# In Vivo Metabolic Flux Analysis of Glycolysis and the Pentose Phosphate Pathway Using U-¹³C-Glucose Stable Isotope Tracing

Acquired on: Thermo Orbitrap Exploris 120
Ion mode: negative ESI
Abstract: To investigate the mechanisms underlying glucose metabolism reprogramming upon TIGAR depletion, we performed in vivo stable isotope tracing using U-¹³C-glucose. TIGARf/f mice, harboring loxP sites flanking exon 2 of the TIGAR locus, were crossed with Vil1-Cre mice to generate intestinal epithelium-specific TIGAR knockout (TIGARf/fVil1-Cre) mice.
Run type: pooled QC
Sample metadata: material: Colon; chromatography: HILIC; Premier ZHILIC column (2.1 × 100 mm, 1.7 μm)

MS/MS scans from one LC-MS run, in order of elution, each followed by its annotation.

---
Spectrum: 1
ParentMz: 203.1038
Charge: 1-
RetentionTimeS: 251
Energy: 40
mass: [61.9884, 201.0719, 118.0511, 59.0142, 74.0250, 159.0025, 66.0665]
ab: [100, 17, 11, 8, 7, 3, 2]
annotation: [null, null, "C4H8NO3-", "C2H3O2-", "C2H4NO2-", null, null]
Annotation: Composition C8H15N2O4-; not identified further. Class: Carboxylic acids and derivatives.

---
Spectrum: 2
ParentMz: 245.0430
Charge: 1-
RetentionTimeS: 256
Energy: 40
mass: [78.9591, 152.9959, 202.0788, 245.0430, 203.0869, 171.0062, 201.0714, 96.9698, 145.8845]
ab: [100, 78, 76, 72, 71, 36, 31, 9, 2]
annotation: ["O3P-", "C3H6O5P-", null, "C6H14O8P- precursor", null, "C3H8O6P-", null, "H2O4P-", null]
Annotation: Composition C6H14O8P-; not identified further.

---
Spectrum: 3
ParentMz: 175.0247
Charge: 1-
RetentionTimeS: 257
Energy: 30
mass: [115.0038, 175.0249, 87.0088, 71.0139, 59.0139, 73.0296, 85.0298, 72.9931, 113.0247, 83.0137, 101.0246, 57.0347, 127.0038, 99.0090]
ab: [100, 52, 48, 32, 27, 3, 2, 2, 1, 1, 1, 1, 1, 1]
annotation: ["C4H3O4-", "C6H7O6- precursor", "C3H3O3-", "C3H3O2-", "C2H3O2-", "C3H5O2-", "C4H5O2-", "C2HO3-", "C5H5O3-", "C4H3O2-", null, null, null, "C4H3O3-"]
Annotation: Neutral formula C6H8O6 ([M-H]-); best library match Ascorbic acid, SMILES O=C1OC(C(O)CO)C(O)=C1O. Ambiguous: OCC(O)c1oc(O)c(O)c1O fits too. Class: Dihydrofurans.

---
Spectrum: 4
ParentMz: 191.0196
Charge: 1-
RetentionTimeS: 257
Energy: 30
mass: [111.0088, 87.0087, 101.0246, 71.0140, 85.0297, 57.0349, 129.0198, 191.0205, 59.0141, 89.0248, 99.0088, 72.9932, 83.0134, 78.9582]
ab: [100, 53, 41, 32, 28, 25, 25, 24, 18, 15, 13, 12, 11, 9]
annotation: ["C5H3O3-", "C3H3O3-", "C4H5O3-", "C3H3O2-", "C4H5O2-", "C3H5O-", "C5H5O4-", "C6H7O7- precursor", "C2H3O2-", "C3H5O3-", "C4H3O3-", "C2HO3-", "C4H3O2-", null]
Annotation: C6H7O7-; most likely C6H8O7 as [M-H]-. No structure assigned.
Ranked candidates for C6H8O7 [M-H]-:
0.38 O=C(O)C(=O)C(=O)C(O)C(O)CO
0.62 none of these

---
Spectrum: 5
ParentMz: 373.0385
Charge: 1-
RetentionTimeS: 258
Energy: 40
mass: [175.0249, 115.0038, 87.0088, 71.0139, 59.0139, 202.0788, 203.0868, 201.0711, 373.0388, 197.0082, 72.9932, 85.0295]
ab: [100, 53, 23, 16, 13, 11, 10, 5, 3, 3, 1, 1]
annotation: ["C6H7O6-", "C4H3O4-", "C3H3O3-", "C3H3O2-", "C2H3O2-", null, null, null, "C18H13O7S- precursor", null, null, null]
Annotation: Best formula C18H14O7S as [M-H]-; not identified further.
